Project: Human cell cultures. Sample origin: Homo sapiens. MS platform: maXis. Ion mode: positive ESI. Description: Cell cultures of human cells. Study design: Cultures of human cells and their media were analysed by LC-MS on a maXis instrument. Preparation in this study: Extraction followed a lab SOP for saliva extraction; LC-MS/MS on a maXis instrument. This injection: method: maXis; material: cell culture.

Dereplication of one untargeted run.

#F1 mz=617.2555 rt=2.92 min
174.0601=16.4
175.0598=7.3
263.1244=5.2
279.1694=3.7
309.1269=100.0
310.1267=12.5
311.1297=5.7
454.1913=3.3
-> Composition C30H41N4O6S2+; not identified further. Class: Carboxylic acids and derivatives. (p = 0.96).
Annotated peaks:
  174.0601 C7H12NO2S+
Chance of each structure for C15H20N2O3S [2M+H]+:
  benzylpenilloic acid, CC1(C)SC(CNC(=O)Cc2ccccc2)NC1C(=O)O: 0.30
  none of these: 0.70

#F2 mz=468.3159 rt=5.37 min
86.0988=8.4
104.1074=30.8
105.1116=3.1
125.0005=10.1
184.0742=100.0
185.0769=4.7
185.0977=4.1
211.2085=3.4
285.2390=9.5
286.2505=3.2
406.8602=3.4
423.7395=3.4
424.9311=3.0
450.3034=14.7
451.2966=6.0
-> Composition C22H47NO7P+; not identified further. Class: Glycerophospholipids. (p = 1.00).
Annotated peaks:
  104.1074 C5H14NO+
  125.0005 C2H6O4P+
  184.0742 C5H15NO4P+
  185.0977 C13H13O+
  450.3034 C22H45NO6P+ (loss of H2O)

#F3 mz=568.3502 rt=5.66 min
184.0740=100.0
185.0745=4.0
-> Composition C30H51NO7P+; not identified further. Class: Glycerophospholipids. (p = 0.99).
Annotated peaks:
  184.0740 C5H15NO4P+

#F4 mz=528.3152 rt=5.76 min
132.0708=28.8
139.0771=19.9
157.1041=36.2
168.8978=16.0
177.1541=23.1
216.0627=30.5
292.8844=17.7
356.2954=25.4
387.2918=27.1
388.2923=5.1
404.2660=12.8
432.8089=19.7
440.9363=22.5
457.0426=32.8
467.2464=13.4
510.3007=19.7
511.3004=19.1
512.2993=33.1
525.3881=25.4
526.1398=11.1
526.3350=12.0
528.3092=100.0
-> lysophosphatidylethanolamine; LPE 22:5; C27H46NO7P; [M+H]+. The chain is known only by its carbons and double bonds.
Annotated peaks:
  139.0771 C8H11O2+
  216.0627 C5H15NO6P+
  356.2954 C24H38NO+ (loss of C3H9O6P)
  387.2918 C25H39O3+ (loss of C2H8NO4P)
  510.3007 C27H45NO6P+ (loss of H2O)
  528.3092 C27H47NO7P+ precursor

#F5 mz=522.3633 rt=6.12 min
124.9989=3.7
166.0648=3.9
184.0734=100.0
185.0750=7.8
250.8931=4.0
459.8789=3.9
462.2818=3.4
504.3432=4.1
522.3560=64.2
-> Composition C26H53NO7P+; not identified further. Class: Glycerophospholipids. (p = 1.00).
Annotated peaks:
  184.0734 C5H15NO4P+
  504.3432 C26H51NO6P+ (loss of H2O)
  522.3560 C26H53NO7P+ precursor

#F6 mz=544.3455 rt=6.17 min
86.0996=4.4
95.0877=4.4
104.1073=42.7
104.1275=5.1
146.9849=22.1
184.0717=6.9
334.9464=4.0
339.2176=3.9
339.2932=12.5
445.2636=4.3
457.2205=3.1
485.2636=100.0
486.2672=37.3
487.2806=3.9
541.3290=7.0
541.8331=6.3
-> Ion C26H52NNaO7P+, likely [M+Na]+ of C26H52NO7P; structure open. Class: Glycerophospholipids. (p = 0.96).
Annotated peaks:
  95.0877 C7H11+
  104.1073 C5H14NO+
  146.9849 C4H4O4P+
  485.2636 C23H43NaO7P+ (loss of C3H9N)

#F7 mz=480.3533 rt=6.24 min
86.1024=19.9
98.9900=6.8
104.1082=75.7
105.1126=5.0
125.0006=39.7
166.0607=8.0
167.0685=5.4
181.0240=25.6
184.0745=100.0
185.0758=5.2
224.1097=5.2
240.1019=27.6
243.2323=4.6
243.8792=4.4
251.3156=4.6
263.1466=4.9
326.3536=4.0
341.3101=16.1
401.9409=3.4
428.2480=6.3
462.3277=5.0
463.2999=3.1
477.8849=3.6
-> Ion C24H51NO6P+, likely [M+H]+ of C24H50NO6P; structure open. Class: Glycerophospholipids. (p = 0.95).
Annotated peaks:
  104.1082 C5H14NO+
  125.0006 C2H6O4P+
  243.2323 C15H31O2+
  341.3101 C21H41O3+ (loss of C3H10NO3P)

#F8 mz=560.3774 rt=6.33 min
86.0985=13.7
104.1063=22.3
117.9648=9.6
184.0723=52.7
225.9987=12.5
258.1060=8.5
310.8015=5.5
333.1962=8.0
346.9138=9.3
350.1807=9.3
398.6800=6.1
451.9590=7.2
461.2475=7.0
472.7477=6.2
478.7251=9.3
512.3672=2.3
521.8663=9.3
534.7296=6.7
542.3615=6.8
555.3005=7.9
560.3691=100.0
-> LPC 21:3, C29H54NO7P, [M+H]+; lysophosphatidylcholine by its class-specific fragments. The chain is known only by its carbons and double bonds.
Annotated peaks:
  86.0985 C5H12N+
  104.1063 C5H14NO+
  184.0723 C5H15NO4P+
  542.3615 C29H53NO6P+ (loss of H2O)
  560.3691 C29H55NO7P+ precursor

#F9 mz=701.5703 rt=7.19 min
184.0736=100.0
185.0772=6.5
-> Ion C39H78N2O6P+, likely [M+H]+ of C39H77N2O6P; structure open. Class: Sphingolipids. (p = 0.98).
Annotated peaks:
  184.0736 C5H15NO4P+

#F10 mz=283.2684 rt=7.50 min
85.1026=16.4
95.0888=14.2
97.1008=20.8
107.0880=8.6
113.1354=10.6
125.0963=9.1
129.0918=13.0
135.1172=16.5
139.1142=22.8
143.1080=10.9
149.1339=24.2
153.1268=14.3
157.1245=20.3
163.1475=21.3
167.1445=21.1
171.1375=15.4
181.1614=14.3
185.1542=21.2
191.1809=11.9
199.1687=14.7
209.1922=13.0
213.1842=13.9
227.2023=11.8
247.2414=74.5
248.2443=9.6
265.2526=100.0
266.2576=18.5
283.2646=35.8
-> Composition C18H35O2+; not identified further. (p = 1.00).
Annotated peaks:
  85.1026 C6H13+ (loss of C12H22O2)
  97.1008 C7H13+ (loss of C11H22O2)
  125.0963 C8H13O+ (loss of C10H22O)
  129.0918 C7H13O2+ (loss of C11H22)
  135.1172 C10H15+ (loss of C8H20O2)
  139.1142 C9H15O+ (loss of C9H20O)
  143.1080 C8H15O2+ (loss of C10H20)
  149.1339 C11H17+ (loss of C7H18O2)
  153.1268 C10H17O+ (loss of C8H18O)
  157.1245 C9H17O2+ (loss of C9H18)
  167.1445 C11H19O+ (loss of C7H16O)
  171.1375 C10H19O2+ (loss of C8H16)
  181.1614 C12H21O+ (loss of C6H14O)
  185.1542 C11H21O2+ (loss of C7H14)
  199.1687 C12H23O2+ (loss of C6H12)
  209.1922 C14H25O+ (loss of C4H10O)
  213.1842 C13H25O2+ (loss of C5H10)
  227.2023 C14H27O2+ (loss of C4H8)
  247.2414 C18H31+ (loss of 2 H2O)
  265.2526 C18H33O+ (loss of H2O)
  283.2646 C18H35O2+ precursor
